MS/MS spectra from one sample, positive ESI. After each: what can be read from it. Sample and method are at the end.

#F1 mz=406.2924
{"peaks": [[145.100, 218, "C11H13+"], [147.117, 344, "C11H15+"], [325.250, 999, "C23H33O+ loss of CH7NO3"], [326.254, 302], [335.234, 184], [353.243, 397], [355.263, 198], [371.255, 686, "C24H35O3+ loss of H2O + NH3"], [372.256, 173], [404.310, 288]]}
Assignment: Ion C24H40NO4+, likely [M+NH4]+ of C24H36O4; structure open. Likely class: Steroids and steroid derivatives. It comes off at 5.7 min.
Chance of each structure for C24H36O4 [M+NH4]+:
3,12-Diketocholanic acid, CC(CCC(=O)O)C1CCC2C3CCC4CC(=O)CCC4(C)C3CC(=O)C12C (0.45)
3,7-Diketocholanic acid, CC(CCC(=O)O)C1CCC2C3C(=O)CC4CC(=O)CCC4(C)C3CCC12C (0.07)
none of these (0.48)

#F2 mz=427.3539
{"peaks": [[137.096, 92, "C9H13O+"], [149.095, 183, "C10H13O+"], [163.112, 153, "C11H15O+"], [165.090, 999, "C10H13O2+"], [166.094, 98], [177.092, 114, "C11H13O2+"], [189.090, 57, "C12H13O2+"], [191.105, 106], [203.105, 87, "C13H15O2+"], [205.119, 150]]}
Assignment: The ion is C29H47O2+. Likely class: Prenol lipids. It comes off at 8.3 min.
Chance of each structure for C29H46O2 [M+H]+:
CC(C)=CCCC(C)=CCCC(C)CCCC1(C)CCc2c(C)c(O)c(C)c(C)c2O1 (0.48)
none of these (0.52)

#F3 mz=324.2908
{"peaks": [[67.056, 246, "C5H7+"], [81.071, 813, "C6H9+"], [93.071, 315, "C7H9+"], [95.086, 999, "C7H11+"], [107.086, 245, "C8H11+"], [109.102, 517, "C8H13+"], [121.102, 206, "C9H13+"], [133.102, 253, "C10H13+"], [306.280, 771, "C20H36NO+ loss of H2O"], [307.267, 276, "C20H35O2+ loss of NH3"]]}
Assignment: The ion is C20H38NO2+. It comes off at 7.1 min.

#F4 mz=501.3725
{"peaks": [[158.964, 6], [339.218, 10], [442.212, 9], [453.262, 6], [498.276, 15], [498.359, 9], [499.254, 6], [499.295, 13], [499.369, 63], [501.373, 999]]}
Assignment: Not annotated. It comes off at 8.1 min.

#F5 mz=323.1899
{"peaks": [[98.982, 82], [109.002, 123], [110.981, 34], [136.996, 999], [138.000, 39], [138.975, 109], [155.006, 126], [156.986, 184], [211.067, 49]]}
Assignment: Unknown. It comes off at 6.5 min.

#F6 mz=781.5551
{"peaks": [[309.256, 468, "C23H33+"], [310.259, 111], [337.249, 166], [355.260, 806, "C24H35O2+"], [356.264, 223], [371.257, 160, "C24H35O3+"], [373.271, 999, "C24H37O3+"], [374.275, 256], [391.282, 414, "C24H39O4+"], [392.285, 116]]}
Assignment: The ion is C48H77O8+. It comes off at 5.7 min.

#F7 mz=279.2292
{"peaks": [[67.055, 311, "C5H7+"], [81.070, 977, "C6H9+"], [91.053, 400, "C7H7+"], [93.069, 311, "C7H9+"], [95.085, 999, "C7H11+"], [107.085, 659, "C8H11+"], [109.100, 366, "C8H13+"], [121.100, 349, "C9H13+"], [135.117, 402, "C10H15+"], [147.117, 540, "C11H15+"]]}
Assignment: Level 3: C18H32O3 | [M+H-H2O]+ | FA 18:2;O or isomer. It comes off at 5.8 min.

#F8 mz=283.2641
{"peaks": [[81.071, 480, "C6H9+"], [83.087, 374, "C6H11+"], [93.072, 509, "C7H9+"], [95.086, 424, "C7H11+"], [97.065, 440, "C6H9O+"], [97.102, 446, "C7H13+"], [107.087, 583, "C8H11+"], [121.102, 633, "C9H13+"], [135.118, 999, "C10H15+"], [149.134, 725, "C11H17+"]]}
Assignment: The ion is C18H35O2+. Likely class: Fatty Acyls. It comes off at 7.1 min.

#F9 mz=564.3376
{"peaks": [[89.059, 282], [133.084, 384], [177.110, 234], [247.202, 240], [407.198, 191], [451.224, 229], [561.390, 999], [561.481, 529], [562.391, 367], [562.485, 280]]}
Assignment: Unassigned. It comes off at 6.8 min.

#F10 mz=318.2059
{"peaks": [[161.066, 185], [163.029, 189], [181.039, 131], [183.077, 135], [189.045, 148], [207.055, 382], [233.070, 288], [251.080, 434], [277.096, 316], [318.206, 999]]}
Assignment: Not annotated. It comes off at 7.4 min.

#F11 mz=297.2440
{"peaks": [[81.072, 442, "C6H9+"], [93.071, 497, "C7H9+"], [95.087, 999, "C7H11+"], [107.086, 427, "C8H11+"], [109.102, 468, "C8H13+"], [121.102, 498, "C9H13+"], [135.117, 465, "C10H15+"], [153.129, 488, "C10H17O+"], [169.123, 566, "C10H17O2+"], [183.139, 810, "C11H19O2+"]]}
Assignment: The ion is C18H33O3+. It comes off at 7.0 min.

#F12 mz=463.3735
{"peaks": [[149.095, 110, "C10H13O+"], [163.111, 97, "C11H15O+"], [165.090, 999, "C10H13O2+"], [166.093, 112], [177.090, 125, "C11H13O2+"], [191.105, 123], [203.105, 119, "C13H15O2+"], [205.121, 157, "C13H17O2+"], [231.135, 77], [427.355, 273, "C29H47O2+ loss of 2 H2O"]]}
Assignment: Ion C29H51O4+, likely [M+H]+ of C29H50O4; structure open. It comes off at 8.2 min.
Chance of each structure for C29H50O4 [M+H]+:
Cc1c(C)c2c(c(C)c1O)CCC(C)(CCCC(C)CCCC(C)(O)CCCC(C)(C)O)O2 (0.22)
Cc1c(C)c2c(c(C)c1O)CCC(C)(CCCC(C)CC(O)CC(C)CCCC(C)(C)O)O2 (0.05)
CC1=C(C)C(=O)C(CCC(C)(O)CCCC(C)CCCC(C)CCCC(C)CO)=C(C)C1=O (0.04)
none of these (0.69)

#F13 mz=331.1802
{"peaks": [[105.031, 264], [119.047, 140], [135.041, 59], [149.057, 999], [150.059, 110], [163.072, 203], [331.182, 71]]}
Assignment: Unassigned. It comes off at 6.4 min.

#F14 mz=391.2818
{"peaks": [[145.101, 606, "C11H13+"], [147.116, 179, "C11H15+"], [149.132, 244, "C11H17+"], [199.147, 250, "C15H19+"], [201.163, 188, "C15H21+"], [215.178, 218, "C16H23+"], [309.256, 999, "C23H33+ loss of CH6O4"], [310.259, 244], [337.251, 245, "C24H33O+ loss of 3 H2O"], [355.261, 562, "C24H35O2+ loss of 2 H2O"]]}
Assignment: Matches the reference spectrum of 12-Ketolithocholic acid. Formula C24H38O4, ion [M+H]+, structure CC(CCC(=O)O)C1CCC2C3CCC4CC(O)CCC4(C)C3CC(=O)C12C. It comes off at 5.6 min.

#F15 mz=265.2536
{"peaks": [[81.071, 678, "C6H9+"], [83.087, 386, "C6H11+"], [93.071, 506, "C7H9+"], [95.087, 999, "C7H11+"], [107.087, 569, "C8H11+"], [109.102, 442, "C8H13+"], [121.102, 402, "C9H13+"], [135.118, 788, "C10H15+"], [149.133, 460, "C11H17+"], [247.242, 632, "C18H31+ loss of H2O"]]}
Assignment: The ion is C18H33O+. It comes off at 7.1 min.

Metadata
Sample origin: Homo sapiens
Acquired on: impact
Study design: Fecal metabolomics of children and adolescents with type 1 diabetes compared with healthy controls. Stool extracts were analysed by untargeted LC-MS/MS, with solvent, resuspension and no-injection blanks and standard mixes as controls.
Run details: clinical group: healthy; extract: methanol-water (1:1); method: C18 reverse phase, positive ESI, Bruker Maxis Impact; material: feces
Data set: SEED Grants - - Fecal
Keywords: GNPS, SEED Grants, Metabolomics, Fecal
